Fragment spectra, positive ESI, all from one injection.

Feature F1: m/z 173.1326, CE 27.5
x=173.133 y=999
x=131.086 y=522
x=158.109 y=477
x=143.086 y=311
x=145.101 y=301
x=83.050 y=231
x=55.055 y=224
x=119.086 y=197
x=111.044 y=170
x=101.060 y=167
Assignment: The ion is C13H17+.
Peak formulas, by exact mass: 55.055 = C4H7+; 119.086 = C9H11+; 131.086 = C10H11+; 143.086 = C11H11+; 145.101 = C11H13+; 158.109 = C12H14+•; 173.133 = C13H17+ precursor
Possible structures (probability): 0.19 1,1,6-Trimethyl-1,2-dihydronaphthalene, Cc1ccc2c(c1)C=CCC2(C)C as [M+H]+; 0.09 4,6,7-trimethyl-1,2,3,4-tetrahydronaphthalen-1-ol, Cc1cc2c(cc1C)C(O)CCC2C as [M+H-H2O]+; 0.05 2,2,4,7-tetramethyl-1,3-dihydroinden-1-ol, Cc1ccc(C)c2c1CC(C)(C)C2O as [M+H-H2O]+; 0.67 something else

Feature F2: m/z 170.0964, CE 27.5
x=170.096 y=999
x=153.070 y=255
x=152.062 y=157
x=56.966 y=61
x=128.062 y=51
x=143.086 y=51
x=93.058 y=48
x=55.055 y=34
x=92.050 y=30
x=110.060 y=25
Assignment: The ion is C12H12N+.
Peak formulas, by exact mass: 55.055 = C4H7+; 92.050 = C6H6N+; 93.058 = C6H7N+•; 128.062 = C10H8+•; 143.086 = C11H11+; 152.062 = C12H8+•; 153.070 = C12H9+; 170.096 = C12H12N+ precursor

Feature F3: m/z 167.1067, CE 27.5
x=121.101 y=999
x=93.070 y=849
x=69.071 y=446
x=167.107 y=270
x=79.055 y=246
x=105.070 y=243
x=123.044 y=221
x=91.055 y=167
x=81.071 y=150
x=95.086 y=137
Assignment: Likely formula C10H14O2 ([M+H]+, ion C10H15O2+).
Peak formulas, by exact mass: 69.071 = C5H9+; 79.055 = C6H7+; 81.071 = C6H9+; 91.055 = C7H7+; 93.070 = C7H9+; 95.086 = C7H11+; 105.070 = C8H9+; 121.101 = C9H13+; 123.044 = C7H7O2+; 167.107 = C10H15O2+ precursor
Possible structures for C10H14O2 [M+H]+ (probability): 0.08 Nepetalactone, CC1=COC(=O)C2C(C)CCC12; 0.08 3-propan-2-ylidene-5-prop-1-en-2-yloxolan-2-one, C=C(C)C1CC(=C(C)C)C(=O)O1; 0.04 Mintlactone, CC1=C2CCC(C)CC2OC1=O; 0.04 2,4-dimethyl-3-(2-methylprop-1-enyl)-2H-furan-5-one, CC(C)=CC1=C(C)C(=O)OC1C; 0.76 something else

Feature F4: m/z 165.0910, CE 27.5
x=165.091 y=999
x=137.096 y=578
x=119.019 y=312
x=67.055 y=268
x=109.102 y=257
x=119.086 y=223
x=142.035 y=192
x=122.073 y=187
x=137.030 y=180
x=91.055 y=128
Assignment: The ion is C10H13O2+.
Peak formulas, by exact mass: 67.055 = C5H7+; 91.055 = C7H7+; 109.102 = C8H13+; 119.086 = C9H11+; 122.073 = C8H10O+•; 137.096 = C9H13O+; 165.091 = C10H13O2+ precursor

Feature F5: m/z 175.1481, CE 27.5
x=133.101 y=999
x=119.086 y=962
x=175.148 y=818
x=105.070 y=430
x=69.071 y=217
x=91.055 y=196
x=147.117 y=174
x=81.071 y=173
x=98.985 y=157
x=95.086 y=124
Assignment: The ion is C13H19+.
Peak formulas, by exact mass: 69.071 = C5H9+; 81.071 = C6H9+; 91.055 = C7H7+; 95.086 = C7H11+; 105.070 = C8H9+; 119.086 = C9H11+; 133.101 = C10H13+; 147.117 = C11H15+; 175.148 = C13H19+ precursor
Possible structures for C13H20O [M+H-H2O]+ (probability): 0.12 2,5,5-trimethyl-1,3,6,7-tetrahydronaphthalen-2-ol, CC1(O)CC=C2C(=CCCC2(C)C)C1; 0.03 CC1=CC2=CC(O)CC(C)(C)C2CC1 (in silico); 0.85 something else

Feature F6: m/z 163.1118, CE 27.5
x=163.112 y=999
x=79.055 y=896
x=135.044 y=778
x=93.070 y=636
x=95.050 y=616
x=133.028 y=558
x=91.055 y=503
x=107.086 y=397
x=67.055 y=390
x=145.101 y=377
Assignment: The ion is C11H15O+.
Peak formulas, by exact mass: 67.055 = C5H7+; 79.055 = C6H7+; 91.055 = C7H7+; 93.070 = C7H9+; 95.050 = C6H7O+; 107.086 = C8H11+; 145.101 = C11H13+; 163.112 = C11H15O+ precursor

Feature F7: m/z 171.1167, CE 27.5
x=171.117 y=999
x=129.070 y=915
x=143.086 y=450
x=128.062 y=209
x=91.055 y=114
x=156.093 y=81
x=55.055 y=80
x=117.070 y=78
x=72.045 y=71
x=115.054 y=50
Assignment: The ion is C13H15+.
Peak formulas, by exact mass: 55.055 = C4H7+; 91.055 = C7H7+; 115.054 = C9H7+; 117.070 = C9H9+; 128.062 = C10H8+•; 129.070 = C10H9+; 143.086 = C11H11+; 171.117 = C13H15+ precursor

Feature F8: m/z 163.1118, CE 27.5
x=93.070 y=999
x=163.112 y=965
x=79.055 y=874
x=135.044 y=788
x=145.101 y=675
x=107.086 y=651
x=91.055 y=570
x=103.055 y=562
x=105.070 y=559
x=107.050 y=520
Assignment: The ion is C11H15O+.
Peak formulas, by exact mass: 79.055 = C6H7+; 91.055 = C7H7+; 93.070 = C7H9+; 103.055 = C8H7+; 105.070 = C8H9+; 107.050 = C7H7O+; 107.086 = C8H11+; 145.101 = C11H13+; 163.112 = C11H15O+ precursor

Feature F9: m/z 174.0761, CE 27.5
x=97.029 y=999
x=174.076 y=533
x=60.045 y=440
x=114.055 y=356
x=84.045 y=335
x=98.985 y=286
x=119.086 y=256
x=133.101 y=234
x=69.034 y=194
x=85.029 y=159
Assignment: The ion is C7H12NO4+. Likely class: Organooxygen compounds.
Peak formulas, by exact mass: 60.045 = C2H6NO+; 69.034 = C4H5O+; 84.045 = C4H6NO+; 85.029 = C4H5O2+; 97.029 = C5H5O2+; 114.055 = C5H8NO2+; 174.076 = C7H12NO4+ precursor

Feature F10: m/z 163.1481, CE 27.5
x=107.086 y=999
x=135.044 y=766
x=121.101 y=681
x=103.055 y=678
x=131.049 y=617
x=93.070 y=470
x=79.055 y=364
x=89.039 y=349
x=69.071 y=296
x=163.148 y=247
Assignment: The ion is C12H19+.
Peak formulas, by exact mass: 69.071 = C5H9+; 79.055 = C6H7+; 93.070 = C7H9+; 107.086 = C8H11+; 121.101 = C9H13+; 163.148 = C12H19+ precursor

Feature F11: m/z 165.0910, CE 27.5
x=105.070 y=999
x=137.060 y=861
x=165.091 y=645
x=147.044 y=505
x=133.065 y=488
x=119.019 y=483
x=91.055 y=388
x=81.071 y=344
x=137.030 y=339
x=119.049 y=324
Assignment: The ion is C10H13O2+.
Peak formulas, by exact mass: 81.071 = C6H9+; 91.055 = C7H7+; 105.070 = C8H9+; 119.049 = C8H7O+; 133.065 = C9H9O+; 137.060 = C8H9O2+; 165.091 = C10H13O2+ precursor
Possible structures (probability): 0.13 Isoeugenol, CC=Cc1ccc(O)c(OC)c1 as [M+H]+; 0.04 2-methoxy-5-[(E)-prop-1-enyl]phenol, CC=Cc1ccc(OC)c(O)c1 as [M+H]+; 0.03 4-(1-hydroxypropyl)-2-methoxyphenol, CCC(O)c1ccc(O)c(OC)c1 as [M+H-H2O]+; 0.80 something else

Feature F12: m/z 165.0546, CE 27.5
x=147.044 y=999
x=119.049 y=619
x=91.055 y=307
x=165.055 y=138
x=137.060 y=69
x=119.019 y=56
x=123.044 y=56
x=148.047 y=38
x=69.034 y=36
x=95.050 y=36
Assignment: p-coumaric acid, C9H8O3, [M+H]+, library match (level 2). SMILES c1(O)ccc(C=CC(=O)O)cc1 Alternative with the same formula: 3-hydroxycinnamic acid (O=C(O)C=Cc1cccc(O)c1). (Cinnamic acids and derivatives).
Peak formulas, by exact mass: 91.055 = C7H7+; 95.050 = C6H7O+; 119.049 = C8H7O+; 123.044 = C7H7O2+; 147.044 = C9H7O2+; 165.055 = C9H9O3+ precursor

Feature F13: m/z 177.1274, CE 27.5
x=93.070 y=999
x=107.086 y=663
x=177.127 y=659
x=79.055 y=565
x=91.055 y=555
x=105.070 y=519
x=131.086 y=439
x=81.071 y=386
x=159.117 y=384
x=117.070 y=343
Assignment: The ion is C12H17O+.
Peak formulas, by exact mass: 79.055 = C6H7+; 81.071 = C6H9+; 91.055 = C7H7+; 93.070 = C7H9+; 105.070 = C8H9+; 107.086 = C8H11+; 117.070 = C9H9+; 131.086 = C10H11+; 159.117 = C12H15+; 177.127 = C12H17O+ precursor

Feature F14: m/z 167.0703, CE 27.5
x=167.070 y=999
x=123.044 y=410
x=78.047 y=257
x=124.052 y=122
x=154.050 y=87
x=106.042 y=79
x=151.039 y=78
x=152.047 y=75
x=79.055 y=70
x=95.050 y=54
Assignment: The ion is C9H11O3+.
Peak formulas, by exact mass: 78.047 = C6H6+•; 79.055 = C6H7+; 95.050 = C6H7O+; 106.042 = C7H6O+•; 123.044 = C7H7O2+; 124.052 = C7H8O2+•; 151.039 = C8H7O3+; 152.047 = C8H8O3+•; 167.070 = C9H11O3+ precursor
Possible structures for C9H12O4 [M+H-H2O]+ (probability): 0.29 COc1cc(CO)cc(OC)c1O; 0.71 something else

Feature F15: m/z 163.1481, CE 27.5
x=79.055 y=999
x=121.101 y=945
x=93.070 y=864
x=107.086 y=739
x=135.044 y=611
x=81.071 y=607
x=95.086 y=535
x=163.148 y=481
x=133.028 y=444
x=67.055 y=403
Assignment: The ion is C12H19+.
Peak formulas, by exact mass: 67.055 = C5H7+; 79.055 = C6H7+; 81.071 = C6H9+; 93.070 = C7H9+; 95.086 = C7H11+; 107.086 = C8H11+; 121.101 = C9H13+; 163.148 = C12H19+ precursor

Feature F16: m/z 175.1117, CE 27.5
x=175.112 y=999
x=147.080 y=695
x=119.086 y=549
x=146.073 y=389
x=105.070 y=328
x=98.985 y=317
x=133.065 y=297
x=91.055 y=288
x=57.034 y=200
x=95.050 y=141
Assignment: The ion is C12H15O+.
Peak formulas, by exact mass: 57.034 = C3H5O+; 91.055 = C7H7+; 95.050 = C6H7O+; 105.070 = C8H9+; 119.086 = C9H11+; 133.065 = C9H9O+; 146.073 = C10H10O+•; 147.080 = C10H11O+; 175.112 = C12H15O+ precursor

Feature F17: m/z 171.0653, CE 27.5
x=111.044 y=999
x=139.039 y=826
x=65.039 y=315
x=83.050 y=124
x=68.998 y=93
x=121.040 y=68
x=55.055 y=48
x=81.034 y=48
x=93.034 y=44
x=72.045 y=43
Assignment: Likely formula C8H10O4 ([M+H]+, ion C8H11O4+).
Peak formulas, by exact mass: 55.055 = C4H7+; 65.039 = C5H5+; 68.998 = C3HO2+; 81.034 = C5H5O+; 83.050 = C5H7O+; 93.034 = C6H5O+; 111.044 = C6H7O2+; 139.039 = C7H7O3+

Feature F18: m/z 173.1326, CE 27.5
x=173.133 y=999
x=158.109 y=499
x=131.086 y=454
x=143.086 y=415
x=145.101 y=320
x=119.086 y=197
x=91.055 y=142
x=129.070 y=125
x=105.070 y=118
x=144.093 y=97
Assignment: The ion is C13H17+.
Peak formulas, by exact mass: 91.055 = C7H7+; 105.070 = C8H9+; 119.086 = C9H11+; 129.070 = C10H9+; 131.086 = C10H11+; 143.086 = C11H11+; 144.093 = C11H12+•; 145.101 = C11H13+; 158.109 = C12H14+•; 173.133 = C13H17+ precursor

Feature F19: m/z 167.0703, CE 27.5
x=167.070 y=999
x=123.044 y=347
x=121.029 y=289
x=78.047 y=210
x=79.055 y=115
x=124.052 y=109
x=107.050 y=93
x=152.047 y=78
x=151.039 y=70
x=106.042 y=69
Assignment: The ion is C9H11O3+.
Peak formulas, by exact mass: 78.047 = C6H6+•; 79.055 = C6H7+; 106.042 = C7H6O+•; 107.050 = C7H7O+; 121.029 = C7H5O2+; 123.044 = C7H7O2+; 124.052 = C7H8O2+•; 151.039 = C8H7O3+; 152.047 = C8H8O3+•; 167.070 = C9H11O3+ precursor
Possible structures for C9H12O4 [M+H-H2O]+ (probability): 0.29 COc1cc(CO)cc(OC)c1O; 0.71 something else

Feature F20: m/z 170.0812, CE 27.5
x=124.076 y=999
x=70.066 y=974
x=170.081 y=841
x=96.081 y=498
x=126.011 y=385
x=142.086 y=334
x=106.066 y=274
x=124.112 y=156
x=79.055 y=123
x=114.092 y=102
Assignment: The ion is C8H12NO3+.
Peak formulas, by exact mass: 70.066 = C4H8N+; 79.055 = C6H7+; 96.081 = C6H10N+; 106.066 = C7H8N+; 114.092 = C6H12NO+; 124.076 = C7H10NO+; 142.086 = C7H12NO2+; 170.081 = C8H12NO3+ precursor
Possible structures for C8H11NO3 [M+H]+ (probability): 0.13 CC1OC(=O)C2CCCN2C1=O; 0.87 something else

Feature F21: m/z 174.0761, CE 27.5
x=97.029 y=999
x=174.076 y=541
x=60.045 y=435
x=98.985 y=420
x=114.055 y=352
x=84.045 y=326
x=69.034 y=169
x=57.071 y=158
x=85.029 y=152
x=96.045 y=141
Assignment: The ion is C7H12NO4+. Likely class: Organooxygen compounds.
Peak formulas, by exact mass: 57.071 = C4H9+; 60.045 = C2H6NO+; 69.034 = C4H5O+; 84.045 = C4H6NO+; 85.029 = C4H5O2+; 96.045 = C5H6NO+; 97.029 = C5H5O2+; 114.055 = C5H8NO2+; 174.076 = C7H12NO4+ precursor

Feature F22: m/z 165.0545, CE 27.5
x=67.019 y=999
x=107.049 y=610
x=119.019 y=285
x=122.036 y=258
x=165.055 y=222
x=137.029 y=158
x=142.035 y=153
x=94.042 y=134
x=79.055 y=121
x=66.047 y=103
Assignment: The ion is C9H9O3+.
Peak formulas, by exact mass: 67.019 = C4H3O+; 79.055 = C6H7+; 94.042 = C6H6O+•; 107.049 = C7H7O+; 122.036 = C7H6O2+•; 165.055 = C9H9O3+ precursor

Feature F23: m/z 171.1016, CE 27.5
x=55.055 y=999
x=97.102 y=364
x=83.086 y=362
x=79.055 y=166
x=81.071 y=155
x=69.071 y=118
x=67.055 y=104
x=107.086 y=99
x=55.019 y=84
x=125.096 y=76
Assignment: The ion is C9H15O3+. Likely class: Lactones.
Peak formulas, by exact mass: 55.019 = C3H3O+; 55.055 = C4H7+; 67.055 = C5H7+; 69.071 = C5H9+; 79.055 = C6H7+; 81.071 = C6H9+; 83.086 = C6H11+; 97.102 = C7H13+; 107.086 = C8H11+; 125.096 = C8H13O+

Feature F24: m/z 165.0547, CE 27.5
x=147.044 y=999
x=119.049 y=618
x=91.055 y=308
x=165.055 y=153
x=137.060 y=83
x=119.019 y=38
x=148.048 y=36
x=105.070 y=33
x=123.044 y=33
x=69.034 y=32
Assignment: The ion is C9H9O3+. Likely class: Cinnamic acids and derivatives.
Peak formulas, by exact mass: 91.055 = C7H7+; 119.049 = C8H7O+; 137.060 = C8H9O2+; 147.044 = C9H7O2+; 165.055 = C9H9O3+ precursor

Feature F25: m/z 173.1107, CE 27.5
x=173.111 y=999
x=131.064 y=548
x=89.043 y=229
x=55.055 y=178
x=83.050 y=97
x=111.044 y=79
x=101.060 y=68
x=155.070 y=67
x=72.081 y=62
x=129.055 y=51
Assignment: Likely formula C8H16N2S ([M+H]+, ion C8H17N2S+).
Peak formulas, by exact mass: 55.055 = C4H7+; 72.081 = C4H10N+; 89.043 = C4H9S+; 131.064 = C5H11N2S+; 173.111 = C8H17N2S+ precursor
Possible structures for C8H16N2S [M+H]+ (probability): 0.13 4-ethyl-N-propan-2-yl-4,5-dihydro-1,3-thiazol-2-amine, CCC1CSC(NC(C)C)=N1; 0.03 4,4-dimethyl-N-propan-2-yl-1,3-thiazolidin-2-imine, CC(C)N=C1NC(C)(C)CS1; 0.84 something else

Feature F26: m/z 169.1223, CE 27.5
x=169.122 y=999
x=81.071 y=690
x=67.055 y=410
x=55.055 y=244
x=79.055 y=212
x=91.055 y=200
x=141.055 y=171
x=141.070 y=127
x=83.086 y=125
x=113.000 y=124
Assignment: The ion is C10H17O2+.
Peak formulas, by exact mass: 55.055 = C4H7+; 67.055 = C5H7+; 79.055 = C6H7+; 81.071 = C6H9+; 83.086 = C6H11+; 91.055 = C7H7+; 169.122 = C10H17O2+ precursor

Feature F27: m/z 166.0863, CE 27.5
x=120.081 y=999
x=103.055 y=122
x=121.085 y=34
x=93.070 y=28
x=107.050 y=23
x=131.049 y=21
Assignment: C9H11NO2, seen as [M+H]+. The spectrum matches Phenylalanine, NC(Cc1ccccc1)C(=O)O (MSI level 2). Belongs to Carboxylic acids and derivatives.
Peak formulas, by exact mass: 93.070 = C7H9+; 103.055 = C8H7+; 107.050 = C7H7O+; 120.081 = C8H10N+; 131.049 = C9H7O+

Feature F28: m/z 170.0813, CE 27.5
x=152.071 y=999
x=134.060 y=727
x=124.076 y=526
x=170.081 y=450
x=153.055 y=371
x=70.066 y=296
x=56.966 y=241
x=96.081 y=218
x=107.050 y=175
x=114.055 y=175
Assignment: The ion is C8H12NO3+.
Peak formulas, by exact mass: 70.066 = C4H8N+; 96.081 = C6H10N+; 107.050 = C7H7O+; 114.055 = C5H8NO2+; 124.076 = C7H10NO+; 134.060 = C8H8NO+; 152.071 = C8H10NO2+; 153.055 = C8H9O3+; 170.081 = C8H12NO3+ precursor

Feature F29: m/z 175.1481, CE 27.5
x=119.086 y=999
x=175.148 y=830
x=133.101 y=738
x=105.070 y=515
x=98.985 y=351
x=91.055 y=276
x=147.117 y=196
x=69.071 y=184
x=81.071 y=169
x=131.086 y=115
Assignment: The ion is C13H19+.
Peak formulas, by exact mass: 69.071 = C5H9+; 81.071 = C6H9+; 91.055 = C7H7+; 105.070 = C8H9+; 119.086 = C9H11+; 131.086 = C10H11+; 133.101 = C10H13+; 147.117 = C11H15+; 175.148 = C13H19+ precursor
Possible structures for C13H20O [M+H-H2O]+ (probability): 0.12 2,5,5-trimethyl-1,3,6,7-tetrahydronaphthalen-2-ol, CC1(O)CC=C2C(=CCCC2(C)C)C1; 0.03 CC1=CC2=CC(O)CC(C)(C)C2CC1 (in silico); 0.85 something else

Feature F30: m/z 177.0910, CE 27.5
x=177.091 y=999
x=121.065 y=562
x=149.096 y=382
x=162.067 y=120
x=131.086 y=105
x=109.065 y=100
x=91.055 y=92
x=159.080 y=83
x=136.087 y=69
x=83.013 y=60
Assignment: The ion is C11H13O2+.
Peak formulas, by exact mass: 83.013 = C4H3O2+; 91.055 = C7H7+; 109.065 = C7H9O+; 121.065 = C8H9O+; 131.086 = C10H11+; 149.096 = C10H13O+; 159.080 = C11H11O+; 162.067 = C10H10O2+•; 177.091 = C11H13O2+ precursor

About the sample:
Species named by the depositors: Artocarpus heterophyllus
Mass spectrometer: Q Exactive
Data set: Reference metabolome of Artocarpus heterophyllus, several tissues, redundant spectra removed
